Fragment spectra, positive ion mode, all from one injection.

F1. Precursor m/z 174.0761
55.935:16 56.050:15[C3H6N+ (loss of C4H6O4)] 57.034:100[C3H5O+ (loss of C4H7NO3)] 86.061:14[C4H8NO+ (loss of C3H4O3)] 104.071:31[C4H10NO2+ (loss of C3H2O2)] 128.071:21[C6H10NO2+ (loss of CH2O2)] 128.951:26 132.066:17[C5H10NO3+ (loss of C2H2O)] 132.081:17 146.081:45[C6H12NO3+ (loss of CO)] 148.097:45 158.081:19 160.052:20 174.076:49[C7H12NO4+ precursor]
Call: Composition C7H12NO4+; not identified further. Retention time: 1.4 min.

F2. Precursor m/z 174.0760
56.050:15[C3H6N+ (loss of C4H6O4)] 57.034:100[C3H5O+ (loss of C4H7NO3)] 86.060:16[C4H8NO+ (loss of C3H4O3)] 104.071:30[C4H10NO2+ (loss of C3H2O2)] 128.071:23[C6H10NO2+ (loss of CH2O2)] 128.951:28 132.066:16[C5H10NO3+ (loss of C2H2O)] 132.081:18 146.081:44[C6H12NO3+ (loss of CO)] 146.961:17 148.097:46 151.938:13 158.081:20 174.076:52[C7H12NO4+ precursor]
Call: Composition C7H12NO4+; not identified further. Retention time: 1.2 min.

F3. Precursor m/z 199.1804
55.935:10 57.034:11[C3H5O+ (loss of C8H18N2)] 74.097:100[C4H12N+ (loss of C7H11NO)] 83.086:9[C6H11+ (loss of C5H12N2O)] 95.086:8[C7H11+ (loss of C4H12N2O)] 99.044:6 100.076:22[C5H10NO+ (loss of C6H13N)] 128.951:21 146.961:10 152.032:6 176.972:13 183.101:6 194.943:10 199.180:24[C11H23N2O+ precursor]
Call: C11H23N2O+; most likely C11H22N2O as [M+H]+. No structure assigned. Class: Organic carbonic acids and derivatives. Retention time: 1.3 min.
Chance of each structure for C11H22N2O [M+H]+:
  3-cyclohexyl-1,1-diethylurea, CCN(CC)C(=O)NC1CCCCC1 (0.45)
  something else (0.55)

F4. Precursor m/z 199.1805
57.034:13[C3H5O+ (loss of C8H18N2)] 74.097:100[C4H12N+ (loss of C7H11NO)] 93.070:8[C7H9+ (loss of C4H14N2O)] 95.086:11[C7H11+ (loss of C4H12N2O)] 99.044:8 100.076:32[C5H10NO+ (loss of C6H13N)] 123.081:9 128.951:21 141.091:9 146.962:11 176.972:9 183.102:13 194.944:11 199.181:22[C11H23N2O+ precursor]
Call: C11H23N2O+; most likely C11H22N2O as [M+H]+. No structure assigned. Class: Organic carbonic acids and derivatives. Retention time: 1.4 min.
Chance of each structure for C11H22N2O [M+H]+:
  3-cyclohexyl-1,1-diethylurea, CCN(CC)C(=O)NC1CCCCC1 (0.45)
  something else (0.55)

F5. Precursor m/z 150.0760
56.050:32[C3H6N+ (loss of C2H6O4)] 57.034:33[C3H5O+ (loss of C2H7NO3)] 86.060:24[C4H8NO+ (loss of CH2O2 + H2O)] 93.034:16 104.071:45[C4H10NO2+ (loss of CH2O2)] 105.963:17 107.086:16 111.044:19 116.966:16 122.081:24[C4H12NO3+ (loss of CO)] 125.060:16 128.019:28 132.065:100[C5H10NO3+ (loss of H2O)] 132.102:17
Call: C5H12NO4+; most likely C5H11NO4 as [M+H]+. No structure assigned. Retention time: 1.0 min.

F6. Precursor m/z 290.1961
57.071:12[C4H9+] 74.097:100[C4H12N+] 95.085:9[C7H11+ (loss of C7H17NO5)] 109.066:7[C7H9O+ (loss of C7H19NO4)] 109.101:6[C8H13+ (loss of C6H15NO5)] 119.086:6[C9H11+ (loss of C5H17NO5)] 175.111:7[C12H15O+ (loss of C2H13NO4)] 208.134:5[C12H18NO2+ (loss of C2H10O3)] 213.128:6 224.775:10
Call: Composition C14H28NO5+; not identified further. Retention time: 1.4 min.

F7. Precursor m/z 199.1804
55.935:8 57.034:11[C3H5O+ (loss of C8H18N2)] 72.045:9[C3H6NO+ (loss of C8H17N)] 74.097:100[C4H12N+ (loss of C7H11NO)] 83.086:7[C6H11+ (loss of C5H12N2O)] 100.076:31[C5H10NO+ (loss of C6H13N)] 128.951:17 135.080:6 135.945:7 146.961:11 158.962:6 176.973:15 194.943:9 199.180:23[C11H23N2O+ precursor]
Call: C11H23N2O+; most likely C11H22N2O as [M+H]+. No structure assigned. Class: Organic carbonic acids and derivatives. Retention time: 1.0 min.
Chance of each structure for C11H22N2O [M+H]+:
  3-cyclohexyl-1,1-diethylurea, CCN(CC)C(=O)NC1CCCCC1 (0.45)
  something else (0.55)

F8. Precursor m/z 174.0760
55.935:17 57.034:100[C3H5O+ (loss of C4H7NO3)] 86.060:14[C4H8NO+ (loss of C3H4O3)] 104.071:32[C4H10NO2+ (loss of C3H2O2)] 125.003:14 128.071:20[C6H10NO2+ (loss of CH2O2)] 128.951:30 132.066:23[C5H10NO3+ (loss of C2H2O)] 132.080:17 146.081:41[C6H12NO3+ (loss of CO)] 146.961:18 148.097:52 158.081:21 174.076:53[C7H12NO4+ precursor]
Call: Composition C7H12NO4+; not identified further. Retention time: 0.9 min.

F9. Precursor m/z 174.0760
55.935:14 56.050:14[C3H6N+ (loss of C4H6O4)] 57.034:100[C3H5O+ (loss of C4H7NO3)] 86.061:15[C4H8NO+ (loss of C3H4O3)] 104.071:32[C4H10NO2+ (loss of C3H2O2)] 128.071:22[C6H10NO2+ (loss of CH2O2)] 128.951:26 132.066:17[C5H10NO3+ (loss of C2H2O)] 132.081:19 146.081:41[C6H12NO3+ (loss of CO)] 146.961:19 148.097:53 158.081:20 174.076:46[C7H12NO4+ precursor]
Call: Composition C7H12NO4+; not identified further. Retention time: 1.0 min.

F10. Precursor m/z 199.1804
55.935:8 57.034:11[C3H5O+ (loss of C8H18N2)] 72.045:7[C3H6NO+ (loss of C8H17N)] 74.097:100[C4H12N+ (loss of C7H11NO)] 83.086:7[C6H11+ (loss of C5H12N2O)] 93.070:6[C7H9+ (loss of C4H14N2O)] 100.076:25[C5H10NO+ (loss of C6H13N)] 128.951:15 135.080:8 135.945:7 146.961:11 176.972:11 194.943:11 199.180:21[C11H23N2O+ precursor]
Call: C11H23N2O+; most likely C11H22N2O as [M+H]+. No structure assigned. Class: Organic carbonic acids and derivatives. Retention time: 1.1 min.
Chance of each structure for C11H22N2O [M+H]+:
  3-cyclohexyl-1,1-diethylurea, CCN(CC)C(=O)NC1CCCCC1 (0.45)
  something else (0.55)

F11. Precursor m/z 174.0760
55.935:12 56.050:13[C3H6N+ (loss of C4H6O4)] 57.034:100[C3H5O+ (loss of C4H7NO3)] 104.071:33[C4H10NO2+ (loss of C3H2O2)] 125.002:13 128.070:25[C6H10NO2+ (loss of CH2O2)] 128.951:26 132.066:21[C5H10NO3+ (loss of C2H2O)] 132.081:15 146.081:42[C6H12NO3+ (loss of CO)] 146.961:19 148.097:50 158.081:19 174.076:46[C7H12NO4+ precursor]
Call: Composition C7H12NO4+; not identified further. Retention time: 1.1 min.

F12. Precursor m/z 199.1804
55.935:6 57.034:12[C3H5O+ (loss of C8H18N2)] 72.045:7[C3H6NO+ (loss of C8H17N)] 74.097:100[C4H12N+ (loss of C7H11NO)] 83.086:8[C6H11+ (loss of C5H12N2O)] 100.076:28[C5H10NO+ (loss of C6H13N)] 128.951:18 135.945:7 146.961:13 155.975:8 176.972:14 177.956:6 194.943:13 199.180:20[C11H23N2O+ precursor]
Call: C11H23N2O+; most likely C11H22N2O as [M+H]+. No structure assigned. Class: Organic carbonic acids and derivatives. Retention time: 1.2 min.
Chance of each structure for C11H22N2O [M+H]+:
  3-cyclohexyl-1,1-diethylurea, CCN(CC)C(=O)NC1CCCCC1 (0.45)
  something else (0.55)

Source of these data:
Source given for the study: environmental samples
MS platform: Q Exactive HF
Preparation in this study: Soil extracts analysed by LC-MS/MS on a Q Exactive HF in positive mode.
Setting: forest
Method: positive mode LC-MS/MS, Q Exactive HF
Material: forest soil
Dataset: Tuebingen Forest Soil Meta-Metabolome
